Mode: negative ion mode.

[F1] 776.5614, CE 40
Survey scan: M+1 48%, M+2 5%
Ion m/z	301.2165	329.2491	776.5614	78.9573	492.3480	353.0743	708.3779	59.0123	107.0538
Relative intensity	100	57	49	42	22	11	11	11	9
annotation	C20H29O2-	C22H33O2-	C45H79NO7P- precursor	-	-	-	-	-	-
Annotation: Lipid PE O-40:6 (C45H80NO7P, [M-H]-); chains and positions are not fixed. (p = 0.94). RT = 766 s

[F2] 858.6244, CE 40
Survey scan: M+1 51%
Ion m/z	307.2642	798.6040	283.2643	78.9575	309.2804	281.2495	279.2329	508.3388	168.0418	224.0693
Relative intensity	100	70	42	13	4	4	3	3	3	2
annotation	C20H35O2-	-	C18H35O2-	-	C20H37O2-	-	-	-	-	-
Annotation: Head-group and chain ions give phosphatidylcholine: PC 18:0_20:2, C46H88NO8P, [M+HCOO]-. RT = 767 s

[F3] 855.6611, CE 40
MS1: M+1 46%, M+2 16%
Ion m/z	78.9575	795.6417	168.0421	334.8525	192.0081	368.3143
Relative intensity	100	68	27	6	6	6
annotation	-	-	C4H11NO4P-	-	-	-
Annotation: SM 42:3;O2, C47H91N2O6P, [M+HCOO]-; sphingomyelin by its class-specific fragments. RT = 769 s

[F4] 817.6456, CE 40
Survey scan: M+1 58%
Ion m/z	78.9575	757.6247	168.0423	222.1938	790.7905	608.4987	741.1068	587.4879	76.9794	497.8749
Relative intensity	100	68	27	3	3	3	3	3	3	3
annotation	-	-	C4H11NO4P-	-	-	-	-	-	-	-
Annotation: SM 39:1;O2, C44H89N2O6P, [M+HCOO]-; sphingomyelin by its class-specific fragments. RT = 771 s

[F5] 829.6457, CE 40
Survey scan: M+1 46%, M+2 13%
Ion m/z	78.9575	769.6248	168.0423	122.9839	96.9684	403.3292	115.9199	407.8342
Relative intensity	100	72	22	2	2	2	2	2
annotation	-	-	C4H11NO4P-	-	-	-	-	-
Annotation: Lipid: SM 40:2;O2 (C45H89N2O6P, [M+HCOO]-). RT = 775 s

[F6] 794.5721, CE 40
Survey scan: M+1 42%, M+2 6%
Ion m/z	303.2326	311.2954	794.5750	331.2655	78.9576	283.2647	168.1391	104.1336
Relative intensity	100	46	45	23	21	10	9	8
annotation	C20H31O2-	C20H39O2-	C45H81NO8P- precursor	-	-	C18H35O2-	C10H18NO-	-
Annotation: Ion C45H81NO8P-, likely [M-H]- of C45H82NO8P; structure open. Class: Glycerophospholipids. (p = 0.97). RT = 777 s

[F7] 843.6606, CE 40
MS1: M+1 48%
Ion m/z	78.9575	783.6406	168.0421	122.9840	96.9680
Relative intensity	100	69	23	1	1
annotation	-	-	C4H11NO4P-	-	-
Annotation: [M+HCOO]- of SM 41:2;O2, C46H91N2O6P (rule-based lipid annotation). Only the total of carbons and double bonds is known. RT = 786 s

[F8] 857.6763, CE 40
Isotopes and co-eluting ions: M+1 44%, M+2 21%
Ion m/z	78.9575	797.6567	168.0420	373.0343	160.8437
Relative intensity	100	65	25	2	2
annotation	-	-	C4H11NO4P-	-	-
Annotation: [M+HCOO]- of SM 42:2;O2, C47H93N2O6P (rule-based lipid annotation). RT = 790 s

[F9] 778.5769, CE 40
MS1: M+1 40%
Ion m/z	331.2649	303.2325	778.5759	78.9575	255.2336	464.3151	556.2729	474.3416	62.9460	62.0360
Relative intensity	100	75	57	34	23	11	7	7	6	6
annotation	C22H35O2-	C20H31O2-	C45H81NO7P- precursor	-	C16H31O2-	C23H47NO6P-	-	-	-	-
Annotation: Ion C45H81NO7P-, likely [M-H]- of C45H82NO7P; structure open. Class: Glycerophospholipids. (p = 0.94). RT = 802 s

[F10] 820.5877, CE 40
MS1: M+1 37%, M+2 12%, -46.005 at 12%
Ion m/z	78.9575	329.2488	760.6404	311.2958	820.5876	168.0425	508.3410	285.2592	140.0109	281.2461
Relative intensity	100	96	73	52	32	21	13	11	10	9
annotation	-	C22H33O2-	-	C20H39O2-	C47H83NO8P- precursor	C4H11NO4P-	C25H51NO7P-	C21H33-	C2H7NO4P-	-
Annotation: phosphatidylethanolamine; PE 20:0_22:5; C47H84NO8P; [M-H]-. Double-bond positions are not determined. RT = 805 s

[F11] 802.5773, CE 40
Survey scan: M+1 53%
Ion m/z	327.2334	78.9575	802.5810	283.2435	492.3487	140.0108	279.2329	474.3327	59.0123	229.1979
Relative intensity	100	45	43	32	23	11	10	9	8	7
annotation	C22H31O2-	-	C47H81NO7P- precursor	C21H31-	C32H46NO3-	C2H7NO4P-	C18H31O2-	-	-	-
Annotation: Ion C47H81NO7P-, likely [M-H]- of C47H82NO7P; structure open. Class: Glycerophospholipids. (p = 0.98). RT = 806 s

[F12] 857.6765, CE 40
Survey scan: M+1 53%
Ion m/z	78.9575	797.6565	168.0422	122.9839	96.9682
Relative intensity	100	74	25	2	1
annotation	-	-	C4H11NO4P-	-	-
Annotation: Lipid: SM 42:2;O2 (C47H93N2O6P, [M+HCOO]-). RT = 822 s

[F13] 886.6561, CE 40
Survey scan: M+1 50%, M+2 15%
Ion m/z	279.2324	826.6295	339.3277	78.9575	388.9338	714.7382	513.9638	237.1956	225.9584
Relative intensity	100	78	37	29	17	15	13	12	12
annotation	C18H31O2-	-	-	-	-	-	-	-	-
Annotation: PC 18:2_22:0, C48H92NO8P, [M+HCOO]-; phosphatidylcholine by its class-specific fragments. RT = 830 s

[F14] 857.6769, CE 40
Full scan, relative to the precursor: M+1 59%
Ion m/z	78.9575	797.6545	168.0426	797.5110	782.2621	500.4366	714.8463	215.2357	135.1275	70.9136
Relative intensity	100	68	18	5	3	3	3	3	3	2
annotation	-	C46H90N2O6P- loss of C2H4O2	C4H11NO4P-	-	-	-	-	-	-	-
Annotation: Lipid: SM 42:2;O2 (C47H93N2O6P, [M+HCOO]-). Only the total of carbons and double bonds is known. RT = 838 s

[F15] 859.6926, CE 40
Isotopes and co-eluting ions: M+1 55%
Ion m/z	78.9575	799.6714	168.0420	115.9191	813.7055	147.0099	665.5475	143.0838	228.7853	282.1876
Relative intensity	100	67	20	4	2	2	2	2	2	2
annotation	-	C46H92N2O6P- loss of C2H4O2	C4H11NO4P-	-	-	-	-	-	-	-
Annotation: Fragments are those of a sphingomyelin. Mass fits SM 42:1;O2, C47H95N2O6P, as [M+HCOO]-. Only the total of carbons and double bonds is known. RT = 869 s

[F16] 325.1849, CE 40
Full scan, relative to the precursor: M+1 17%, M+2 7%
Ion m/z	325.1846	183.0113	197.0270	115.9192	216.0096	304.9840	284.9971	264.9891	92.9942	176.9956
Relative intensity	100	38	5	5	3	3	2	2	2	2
annotation	C18H29O3S- precursor	C8H7O3S-	C9H9O3S-	-	-	-	-	-	-	-
Annotation: Ion C18H29O3S-, likely [M-H]- of C18H30O3S; structure open. Class: Benzene and substituted derivatives. (p = 0.96). RT = 878 s.
Chance of each structure for C18H30O3S [M-H]-: 4-dodecan-3-ylbenzenesulfonic acid, CCCCCCCCCC(CC)c1ccc(S(=O)(=O)O)cc1: 0.18 | 4-dodecan-6-ylbenzenesulfonic acid, CCCCCCC(CCCCC)c1ccc(S(=O)(=O)O)cc1: 0.07 | 3-dodecan-3-ylbenzenesulfonic acid, CCCCCCCCCC(CC)c1cccc(S(=O)(=O)O)c1: 0.05 | 4-dodecan-2-ylbenzenesulfonic acid, CCCCCCCCCCC(C)c1ccc(S(=O)(=O)O)cc1: 0.05 | not listed: 0.65

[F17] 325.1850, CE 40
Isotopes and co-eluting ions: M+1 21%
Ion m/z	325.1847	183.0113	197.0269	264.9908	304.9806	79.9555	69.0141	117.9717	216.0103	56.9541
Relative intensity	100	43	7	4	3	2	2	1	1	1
annotation	C18H29O3S- precursor	C8H7O3S-	C9H9O3S-	-	-	-	-	-	-	-
Annotation: Ion C18H29O3S-, likely [M-H]- of C18H30O3S; structure open. Class: Benzene and substituted derivatives. (p = 0.96). RT = 945 s.
Chance of each structure for C18H30O3S [M-H]-: 4-dodecan-3-ylbenzenesulfonic acid, CCCCCCCCCC(CC)c1ccc(S(=O)(=O)O)cc1: 0.18 | 4-dodecan-6-ylbenzenesulfonic acid, CCCCCCC(CCCCC)c1ccc(S(=O)(=O)O)cc1: 0.07 | 3-dodecan-3-ylbenzenesulfonic acid, CCCCCCCCCC(CC)c1cccc(S(=O)(=O)O)c1: 0.05 | 4-dodecan-2-ylbenzenesulfonic acid, CCCCCCCCCCC(C)c1ccc(S(=O)(=O)O)cc1: 0.05 | not listed: 0.65

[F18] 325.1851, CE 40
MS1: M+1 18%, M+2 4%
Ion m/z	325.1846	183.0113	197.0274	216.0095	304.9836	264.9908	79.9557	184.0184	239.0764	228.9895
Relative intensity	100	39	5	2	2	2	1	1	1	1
annotation	C18H29O3S- precursor	C8H7O3S-	C9H9O3S-	-	-	-	-	-	-	-
Annotation: Ion C18H29O3S-, likely [M-H]- of C18H30O3S; structure open. Class: Benzene and substituted derivatives. (p = 0.98). RT = 960 s.
Chance of each structure for C18H30O3S [M-H]-: 4-dodecan-3-ylbenzenesulfonic acid, CCCCCCCCCC(CC)c1ccc(S(=O)(=O)O)cc1: 0.18 | 4-dodecan-6-ylbenzenesulfonic acid, CCCCCCC(CCCCC)c1ccc(S(=O)(=O)O)cc1: 0.07 | 3-dodecan-3-ylbenzenesulfonic acid, CCCCCCCCCC(CC)c1cccc(S(=O)(=O)O)c1: 0.05 | 4-dodecan-2-ylbenzenesulfonic acid, CCCCCCCCCCC(C)c1ccc(S(=O)(=O)O)cc1: 0.05 | not listed: 0.65

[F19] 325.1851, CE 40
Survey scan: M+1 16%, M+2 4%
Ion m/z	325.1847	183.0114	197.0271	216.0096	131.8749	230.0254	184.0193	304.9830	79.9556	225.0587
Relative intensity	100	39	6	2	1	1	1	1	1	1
annotation	C18H29O3S- precursor	C8H7O3S-	C9H9O3S-	-	-	-	-	-	-	-
Annotation: Ion C18H29O3S-, likely [M-H]- of C18H30O3S; structure open. Class: Benzene and substituted derivatives. (p = 0.98). RT = 976 s.
Chance of each structure for C18H30O3S [M-H]-: 4-dodecan-3-ylbenzenesulfonic acid, CCCCCCCCCC(CC)c1ccc(S(=O)(=O)O)cc1: 0.18 | 4-dodecan-6-ylbenzenesulfonic acid, CCCCCCC(CCCCC)c1ccc(S(=O)(=O)O)cc1: 0.07 | 3-dodecan-3-ylbenzenesulfonic acid, CCCCCCCCCC(CC)c1cccc(S(=O)(=O)O)c1: 0.05 | 4-dodecan-2-ylbenzenesulfonic acid, CCCCCCCCCCC(C)c1ccc(S(=O)(=O)O)cc1: 0.05 | not listed: 0.65

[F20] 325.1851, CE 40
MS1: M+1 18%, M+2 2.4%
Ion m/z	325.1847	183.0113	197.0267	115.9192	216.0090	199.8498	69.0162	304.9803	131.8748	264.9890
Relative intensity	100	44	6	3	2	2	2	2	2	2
annotation	C18H29O3S- precursor	C8H7O3S-	C9H9O3S-	-	-	-	-	-	-	-
Annotation: Ion C18H29O3S-, likely [M-H]- of C18H30O3S; structure open. Class: Benzene and substituted derivatives. (p = 0.97). RT = 991 s.
Chance of each structure for C18H30O3S [M-H]-: 4-dodecan-3-ylbenzenesulfonic acid, CCCCCCCCCC(CC)c1ccc(S(=O)(=O)O)cc1: 0.18 | 4-dodecan-6-ylbenzenesulfonic acid, CCCCCCC(CCCCC)c1ccc(S(=O)(=O)O)cc1: 0.07 | 3-dodecan-3-ylbenzenesulfonic acid, CCCCCCCCCC(CC)c1cccc(S(=O)(=O)O)c1: 0.05 | 4-dodecan-2-ylbenzenesulfonic acid, CCCCCCCCCCC(C)c1ccc(S(=O)(=O)O)cc1: 0.05 | not listed: 0.65

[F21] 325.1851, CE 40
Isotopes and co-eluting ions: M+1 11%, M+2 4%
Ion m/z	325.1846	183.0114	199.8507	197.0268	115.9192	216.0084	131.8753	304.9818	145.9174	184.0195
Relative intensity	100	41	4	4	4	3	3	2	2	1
annotation	C18H29O3S- precursor	C8H7O3S-	-	C9H9O3S-	-	-	-	-	-	-
Annotation: Ion C18H29O3S-, likely [M-H]- of C18H30O3S; structure open. Class: Benzene and substituted derivatives. (p = 0.97). RT = 1023 s.
Chance of each structure for C18H30O3S [M-H]-: 4-dodecan-3-ylbenzenesulfonic acid, CCCCCCCCCC(CC)c1ccc(S(=O)(=O)O)cc1: 0.18 | 4-dodecan-6-ylbenzenesulfonic acid, CCCCCCC(CCCCC)c1ccc(S(=O)(=O)O)cc1: 0.07 | 3-dodecan-3-ylbenzenesulfonic acid, CCCCCCCCCC(CC)c1cccc(S(=O)(=O)O)c1: 0.05 | 4-dodecan-2-ylbenzenesulfonic acid, CCCCCCCCCCC(C)c1ccc(S(=O)(=O)O)cc1: 0.05 | not listed: 0.65

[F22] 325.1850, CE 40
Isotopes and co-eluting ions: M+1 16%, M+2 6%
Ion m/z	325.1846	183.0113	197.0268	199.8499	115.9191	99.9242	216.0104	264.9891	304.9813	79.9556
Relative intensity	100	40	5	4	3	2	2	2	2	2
annotation	C18H29O3S- precursor	C8H7O3S-	C9H9O3S-	-	-	-	-	-	-	-
Annotation: Ion C18H29O3S-, likely [M-H]- of C18H30O3S; structure open. Class: Benzene and substituted derivatives. (p = 0.97). RT = 1039 s.
Chance of each structure for C18H30O3S [M-H]-: 4-dodecan-3-ylbenzenesulfonic acid, CCCCCCCCCC(CC)c1ccc(S(=O)(=O)O)cc1: 0.18 | 4-dodecan-6-ylbenzenesulfonic acid, CCCCCCC(CCCCC)c1ccc(S(=O)(=O)O)cc1: 0.07 | 3-dodecan-3-ylbenzenesulfonic acid, CCCCCCCCCC(CC)c1cccc(S(=O)(=O)O)c1: 0.05 | 4-dodecan-2-ylbenzenesulfonic acid, CCCCCCCCCCC(C)c1ccc(S(=O)(=O)O)cc1: 0.05 | not listed: 0.65

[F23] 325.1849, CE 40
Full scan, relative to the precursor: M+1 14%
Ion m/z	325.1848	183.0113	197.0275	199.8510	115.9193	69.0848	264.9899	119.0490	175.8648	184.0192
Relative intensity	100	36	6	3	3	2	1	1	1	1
annotation	C18H29O3S- precursor	C8H7O3S-	C9H9O3S-	-	-	-	-	-	-	-
Annotation: Ion C18H29O3S-, likely [M-H]- of C18H30O3S; structure open. Class: Benzene and substituted derivatives. (p = 0.97). RT = 1055 s.
Chance of each structure for C18H30O3S [M-H]-: 4-dodecan-3-ylbenzenesulfonic acid, CCCCCCCCCC(CC)c1ccc(S(=O)(=O)O)cc1: 0.18 | 4-dodecan-6-ylbenzenesulfonic acid, CCCCCCC(CCCCC)c1ccc(S(=O)(=O)O)cc1: 0.07 | 3-dodecan-3-ylbenzenesulfonic acid, CCCCCCCCCC(CC)c1cccc(S(=O)(=O)O)c1: 0.05 | 4-dodecan-2-ylbenzenesulfonic acid, CCCCCCCCCCC(C)c1ccc(S(=O)(=O)O)cc1: 0.05 | not listed: 0.65

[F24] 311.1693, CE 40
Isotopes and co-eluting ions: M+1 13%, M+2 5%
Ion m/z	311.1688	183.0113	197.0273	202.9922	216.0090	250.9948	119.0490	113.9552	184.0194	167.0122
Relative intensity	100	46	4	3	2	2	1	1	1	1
annotation	C17H27O3S- precursor	C8H7O3S-	C9H9O3S-	-	-	-	-	-	-	-
Annotation: Ion C17H27O3S-, likely [M-H]- of C17H28O3S; structure open. Class: Benzene and substituted derivatives. (p = 0.97). RT = 1070 s.
Chance of each structure for C17H28O3S [M-H]-: 4-undecan-3-ylbenzenesulfonic acid, CCCCCCCCC(CC)c1ccc(S(=O)(=O)O)cc1: 0.13 | 4-undecan-6-ylbenzenesulfonic acid, CCCCCC(CCCCC)c1ccc(S(=O)(=O)O)cc1: 0.11 | C11-LAS, CCCCCCC(CCCC)c1ccc(S(=O)(=O)O)cc1: 0.07 | 4-undecan-2-ylbenzenesulfonic acid, CCCCCCCCCC(C)c1ccc(S(=O)(=O)O)cc1: 0.07 | not listed: 0.62

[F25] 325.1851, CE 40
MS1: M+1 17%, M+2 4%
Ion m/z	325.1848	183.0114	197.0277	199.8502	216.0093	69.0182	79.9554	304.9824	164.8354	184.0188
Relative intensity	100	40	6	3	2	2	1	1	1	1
annotation	C18H29O3S- precursor	C8H7O3S-	C9H9O3S-	-	-	-	-	-	-	-
Annotation: Ion C18H29O3S-, likely [M-H]- of C18H30O3S; structure open. Class: Benzene and substituted derivatives. (p = 0.97). RT = 1086 s.
Chance of each structure for C18H30O3S [M-H]-: 4-dodecan-3-ylbenzenesulfonic acid, CCCCCCCCCC(CC)c1ccc(S(=O)(=O)O)cc1: 0.18 | 4-dodecan-6-ylbenzenesulfonic acid, CCCCCCC(CCCCC)c1ccc(S(=O)(=O)O)cc1: 0.07 | 3-dodecan-3-ylbenzenesulfonic acid, CCCCCCCCCC(CC)c1cccc(S(=O)(=O)O)c1: 0.05 | 4-dodecan-2-ylbenzenesulfonic acid, CCCCCCCCCCC(C)c1ccc(S(=O)(=O)O)cc1: 0.05 | not listed: 0.65

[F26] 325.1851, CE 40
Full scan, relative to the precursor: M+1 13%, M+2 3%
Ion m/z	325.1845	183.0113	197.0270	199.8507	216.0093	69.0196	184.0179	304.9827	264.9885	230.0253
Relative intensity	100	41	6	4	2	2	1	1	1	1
annotation	C18H29O3S- precursor	C8H7O3S-	C9H9O3S-	-	-	-	-	-	-	-
Annotation: Ion C18H29O3S-, likely [M-H]- of C18H30O3S; structure open. Class: Benzene and substituted derivatives. (p = 0.98). RT = 1101 s.
Chance of each structure for C18H30O3S [M-H]-: 4-dodecan-3-ylbenzenesulfonic acid, CCCCCCCCCC(CC)c1ccc(S(=O)(=O)O)cc1: 0.18 | 4-dodecan-6-ylbenzenesulfonic acid, CCCCCCC(CCCCC)c1ccc(S(=O)(=O)O)cc1: 0.07 | 3-dodecan-3-ylbenzenesulfonic acid, CCCCCCCCCC(CC)c1cccc(S(=O)(=O)O)c1: 0.05 | 4-dodecan-2-ylbenzenesulfonic acid, CCCCCCCCCCC(C)c1ccc(S(=O)(=O)O)cc1: 0.05 | not listed: 0.65

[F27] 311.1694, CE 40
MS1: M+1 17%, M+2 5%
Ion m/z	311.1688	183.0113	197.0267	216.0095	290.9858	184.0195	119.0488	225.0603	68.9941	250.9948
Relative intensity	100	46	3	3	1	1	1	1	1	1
annotation	C17H27O3S- precursor	C8H7O3S-	C9H9O3S-	-	-	-	-	-	-	-
Annotation: Ion C17H27O3S-, likely [M-H]- of C17H28O3S; structure open. Class: Benzene and substituted derivatives. (p = 0.97). RT = 1103 s.
Chance of each structure for C17H28O3S [M-H]-: 4-undecan-3-ylbenzenesulfonic acid, CCCCCCCCC(CC)c1ccc(S(=O)(=O)O)cc1: 0.13 | 4-undecan-6-ylbenzenesulfonic acid, CCCCCC(CCCCC)c1ccc(S(=O)(=O)O)cc1: 0.11 | C11-LAS, CCCCCCC(CCCC)c1ccc(S(=O)(=O)O)cc1: 0.07 | 4-undecan-2-ylbenzenesulfonic acid, CCCCCCCCCC(C)c1ccc(S(=O)(=O)O)cc1: 0.07 | not listed: 0.62

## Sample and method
Source: Mus musculus
Instrument: Thermo Q Exactive Plus Orbitrap
Method: negative ion mode, reversed phase C18
Genotype: Fgf21 floxed control (wild type)
Treatment: transverse aortic constriction
Time: 3 days post-surgery
Material: heart
Sample: timepoint: 3 Days
Study: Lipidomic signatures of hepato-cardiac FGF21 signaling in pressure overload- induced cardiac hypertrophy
